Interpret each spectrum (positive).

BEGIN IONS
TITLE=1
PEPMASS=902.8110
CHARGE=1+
93.0694 55 C7H9+
95.0851 284 C7H11+
97.1007 107 C7H13+
105.0693 22
107.0850 61 C8H11+
109.1006 194 C8H13+
111.1162 62 C8H15+
119.0850 21
121.1005 143 C9H13+
123.1161 120 C9H15+
133.1003 24
135.1160 108 C10H15+
137.1316 52 C10H17+
149.1316 64 C11H17+
151.1472 37
153.1268 25
161.1311 26
163.1469 41 C12H19+
165.1624 24
177.1621 21
239.2358 25
245.2253 29
247.2403 62 C18H31+
263.2351 74 C18H31O+
265.2508 198 C18H33O+
267.2664 50 C18H35O+
289.2504 35
339.2873 56 C21H39O3+
341.3030 58 C21H41O3+
551.4991 28
577.5172 38
579.5303 122 C37H71O4+
601.5152 573 C39H69O4+
603.5305 999 C39H71O4+
605.5463 487 C39H73O4+
629.5457 196 C41H73O4+
END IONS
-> triacylglycerol; TG 54:3; C57H104O6; [M+NH4]+. tR 4266 s.

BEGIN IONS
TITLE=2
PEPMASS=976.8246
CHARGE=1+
91.0539 590 C7H7+
93.0695 384 C7H9+
95.0851 733 C7H11+
97.1005 176 C7H13+
105.0694 544 C8H9+
107.0851 327 C8H11+
109.1006 458 C8H13+
117.0693 291 C9H9+
119.0849 736 C9H11+
121.1006 483 C9H13+
123.1162 183 C9H15+
131.0848 402 C10H11+
133.1003 566 C10H13+
135.1158 253 C10H15+
143.0848 183 C11H11+
145.0998 308 C11H13+
147.1160 272 C11H15+
157.1008 168 C12H13+
159.1160 191 C12H15+
161.1317 235 C12H17+
171.1156 210 C13H15+
175.1468 191 C13H19+
185.1315 175 C14H17+
187.1471 183 C14H19+
189.1618 165 C14H21+
201.1624 257 C15H21+
203.1780 683 C15H23+
269.2253 217 C20H29+
315.2657 150 C22H35O+
341.3032 519 C21H41O3+
389.3012 198
627.5262 310
631.5620 683 C41H75O4+
655.5612 999 C43H75O4+
675.5287 245 C45H71O4+
959.7931 152
END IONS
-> Tentative composition C63H110NO6+. tR 4223 s.

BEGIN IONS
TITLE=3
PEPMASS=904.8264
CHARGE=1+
93.0694 23
95.0850 204 C7H11+
97.1007 112 C7H13+
107.0847 25
109.1006 160 C8H13+
111.1161 59 C8H15+
121.1004 86 C9H13+
123.1160 82 C9H15+
135.1159 86 C10H15+
137.1317 50 C10H17+
149.1317 52 C11H17+
151.1466 29
163.1470 28
165.1625 24
247.2401 68 C18H31+
263.2352 41 C18H31O+
265.2508 180 C18H33O+
267.2665 72 C18H35O+
339.2879 35
341.3029 54 C21H41O3+
575.4989 21
577.5145 53 C37H69O4+
579.5298 28
603.5303 977 C39H71O4+
605.5461 999 C39H73O4+
607.5614 245 C39H75O4+
631.5609 94 C41H75O4+
END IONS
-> [M+NH4]+ of TG 54:2, C57H106O6 (rule-based lipid annotation). tR 4310 s.

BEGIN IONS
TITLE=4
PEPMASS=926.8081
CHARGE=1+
91.0537 213 C7H7+
93.0694 154 C7H9+
95.0850 375 C7H11+
97.1007 105 C7H13+
105.0692 165 C8H9+
107.0854 72 C8H11+
109.1006 150 C8H13+
111.1165 82 C8H15+
119.0845 190 C9H11+
121.1004 192 C9H13+
123.1158 115 C9H15+
131.0850 158 C10H11+
133.1005 169 C10H13+
145.1012 98 C11H13+
149.1317 69 C11H17+
151.1476 80 C11H19+
159.1178 104
161.1314 78 C12H17+
172.9764 68
175.1470 129 C13H19+
184.1996 65
185.1301 119
189.1607 67
203.1776 504 C15H23+
233.0822 71
265.2520 170 C18H33O+
269.2242 256 C20H29+
287.2355 131 C20H31O+
336.7970 76
339.2873 297 C21H39O3+
341.3023 429 C21H41O3+
512.7171 69
550.0323 64
605.5464 999 C39H73O4+
625.5108 260
627.5354 196
END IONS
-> C59H108NO6+; most likely C59H104O6 as [M+NH4]+. No structure assigned. Likely class: Glycerolipids. (p = 0.97). tR 4241 s.

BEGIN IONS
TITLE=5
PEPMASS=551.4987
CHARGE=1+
93.0695 28
95.0851 999 C7H11+
97.1007 229 C7H13+
109.1007 583 C8H13+
111.1162 50 C8H15+
123.1161 249 C9H15+
137.1317 86 C10H17+
151.1473 31
221.2249 21
239.2355 47 C16H31O+
551.4969 50 precursor
END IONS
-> Composition C35H67O4+; not identified further. Likely class: Glycerolipids. (p = 1.00). tR 4245 s.

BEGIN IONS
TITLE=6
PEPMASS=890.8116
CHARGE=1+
93.0695 21
95.0851 191 C7H11+
97.1008 102 C7H13+
109.1007 131 C8H13+
111.1163 51 C8H15+
121.1006 84 C9H13+
123.1162 71 C9H15+
135.1161 86 C10H15+
137.1318 38
149.1317 47 C11H17+
151.1476 26
163.1472 23
165.1629 22
247.2405 58 C18H31+
265.2510 179 C18H33O+
279.2665 29
339.2876 29
575.5007 41 C37H67O4+
577.5154 173 C37H69O4+
589.5164 36
591.5316 999 C38H71O4+
593.5464 33
603.5307 428 C39H71O4+
605.5452 25
617.5465 186 C40H73O4+
619.5631 21
END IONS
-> Level 3: TG 53:2 | C56H104O6 | [M+NH4]+. tR 4258 s.

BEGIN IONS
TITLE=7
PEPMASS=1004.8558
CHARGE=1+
91.0538 495 C7H7+
93.0694 361 C7H9+
95.0851 664 C7H11+
97.1007 179 C7H13+
105.0693 457 C8H9+
107.0849 268 C8H11+
109.1005 285 C8H13+
117.0693 250 C9H9+
119.0848 500 C9H11+
121.1004 378 C9H13+
123.1160 230 C9H15+
131.0847 442 C10H11+
133.1004 480 C10H13+
135.1158 260 C10H15+
137.1321 118 C10H17+
145.1005 283 C11H13+
147.1158 290 C11H15+
149.1318 130 C11H17+
159.1160 193 C12H15+
161.1313 175 C12H17+
171.1158 139 C13H15+
173.1313 117 C13H17+
175.1471 154 C13H19+
185.1312 151 C14H17+
187.1467 114 C14H19+
189.1623 158 C14H21+
201.1621 171 C15H21+
203.1780 517 C15H23+
215.1773 117
217.1934 148 C16H25+
297.2557 214 C22H33+
315.2663 366 C22H35O+
341.3032 254 C21H41O3+
655.5613 999 C43H75O4+
683.5917 185 C45H79O4+
703.5619 446 C47H75O4+
END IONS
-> [M+NH4]+ of TG 62:8, C65H110O6 (rule-based lipid annotation). tR 4256 s.

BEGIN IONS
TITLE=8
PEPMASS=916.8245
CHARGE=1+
93.0704 39
95.0854 213 C7H11+
97.1007 109 C7H13+
107.0851 33
109.1007 121 C8H13+
121.1006 131 C9H13+
123.1164 76 C9H15+
135.1158 108 C10H15+
149.1315 51 C11H17+
247.2390 56
265.2514 155 C18H33O+
266.2538 75
279.2642 81
322.9427 35
323.3541 26
338.6684 26
339.2908 40
345.0229 27
362.3875 37
413.9010 26
451.3851 30
452.4973 28
461.0821 26
590.5148 44
601.5113 33
602.5173 60
603.5300 153 C39H71O4+
604.5350 429
617.5473 482 C40H73O4+
618.5499 999
619.5641 46 C40H75O4+
620.5682 78
643.5472 26
851.7461 36
914.0770 26
914.1962 30
END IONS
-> Lipid: TG 55:3 (C58H106O6, [M+NH4]+). tR 4260 s.

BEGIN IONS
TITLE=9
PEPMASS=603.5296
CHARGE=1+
91.0539 46 C7H7+
93.0695 213 C7H9+
95.0852 999 C7H11+
96.0884 48
97.0645 44 C6H9O+
97.1008 436 C7H13+
99.0800 44 C6H11O+
105.0694 34
107.0851 198 C8H11+
109.1007 668 C8H13+
111.0800 53 C7H11O+
111.1163 225 C8H15+
119.0848 47 C9H11+
121.1006 535 C9H13+
123.1162 343 C9H15+
125.0955 37
125.1318 36
133.1004 62 C10H13+
135.1161 512 C10H15+
137.1318 158 C10H17+
139.1110 53 C9H15O+
147.1160 52 C11H15+
149.1317 280 C11H17+
151.1473 111 C11H19+
153.1266 63 C10H17O+
161.1316 54 C12H17+
163.1471 127 C12H19+
165.1628 85 C12H21+
175.1472 46 C13H19+
177.1626 52 C13H21+
245.2246 44 C18H29+
247.2405 170 C18H31+
263.2354 135 C18H31O+
265.2511 306 C18H33O+
267.2671 34
603.5306 907 precursor
END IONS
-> Composition C39H71O4+; not identified further. Likely class: Glycerolipids. (p = 1.00). tR 4261 s.

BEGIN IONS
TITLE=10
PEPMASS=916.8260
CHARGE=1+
93.0694 41 C7H9+
95.0851 226 C7H11+
97.1007 106 C7H13+
107.0851 37
109.1007 172 C8H13+
111.1162 67 C8H15+
121.1005 126 C9H13+
123.1162 93 C9H15+
135.1160 127 C10H15+
137.1316 50 C10H17+
149.1316 80 C11H17+
151.1474 31
163.1470 37
165.1626 28
247.2406 55 C18H31+
261.2560 25
263.2356 54 C18H31O+
265.2510 176 C18H33O+
279.2665 79 C19H35O+
339.2876 44 C21H39O3+
353.3027 24
589.5134 36
591.5327 28
601.5152 201 C39H69O4+
603.5305 528 C39H71O4+
615.5306 114 C40H71O4+
617.5461 999 C40H73O4+
619.5621 310 C40H75O4+
629.5474 38
631.5614 22
643.5628 24
END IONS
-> Level 3: TG 55:3 | C58H106O6 | [M+NH4]+. tR 4275 s.

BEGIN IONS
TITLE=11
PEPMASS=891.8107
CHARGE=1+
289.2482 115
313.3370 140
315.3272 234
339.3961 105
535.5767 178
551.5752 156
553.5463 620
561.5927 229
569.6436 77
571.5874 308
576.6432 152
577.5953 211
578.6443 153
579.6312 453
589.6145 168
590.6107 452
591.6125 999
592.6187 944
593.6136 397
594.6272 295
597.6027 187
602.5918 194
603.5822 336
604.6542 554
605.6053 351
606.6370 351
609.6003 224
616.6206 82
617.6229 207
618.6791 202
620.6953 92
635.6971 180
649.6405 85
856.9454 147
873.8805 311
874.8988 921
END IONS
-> Unassigned. tR 4225 s.

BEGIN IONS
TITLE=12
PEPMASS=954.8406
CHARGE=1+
91.0540 231 C7H7+
93.0694 202 C7H9+
95.0850 466 C7H11+
97.1007 197 C7H13+
105.0694 226 C8H9+
107.0850 168 C8H11+
109.1005 358 C8H13+
111.1158 107 C8H15+
119.0849 216 C9H11+
121.1003 249 C9H13+
123.1161 170 C9H15+
131.0848 146 C10H11+
133.1001 161 C10H13+
135.1159 296 C10H15+
145.0999 104 C11H13+
147.1154 95 C11H15+
149.1318 96 C11H17+
161.1316 101 C12H17+
163.1469 65 C12H19+
173.1295 61
175.1453 84
187.1454 65
189.1613 59
203.1784 350 C15H23+
217.1933 134 C16H25+
265.2516 155 C18H33O+
297.2552 174 C22H33+
315.2663 522 C22H35O+
339.2881 186 C21H39O3+
341.3014 127
577.5110 108
605.5456 999 C39H73O4+
627.5336 114 C41H71O4+
653.5455 632 C43H73O4+
655.5612 970 C43H75O4+
681.5794 166 C45H77O4+
END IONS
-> Level 3: TG 58:5 | C61H108O6 | [M+NH4]+. tR 4272 s.

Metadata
Sample origin: Mus musculus
MS platform: LTQ Orbitrap Velos Pro
Method: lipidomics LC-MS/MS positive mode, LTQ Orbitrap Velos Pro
Time: 7 days
Material: lung
Project: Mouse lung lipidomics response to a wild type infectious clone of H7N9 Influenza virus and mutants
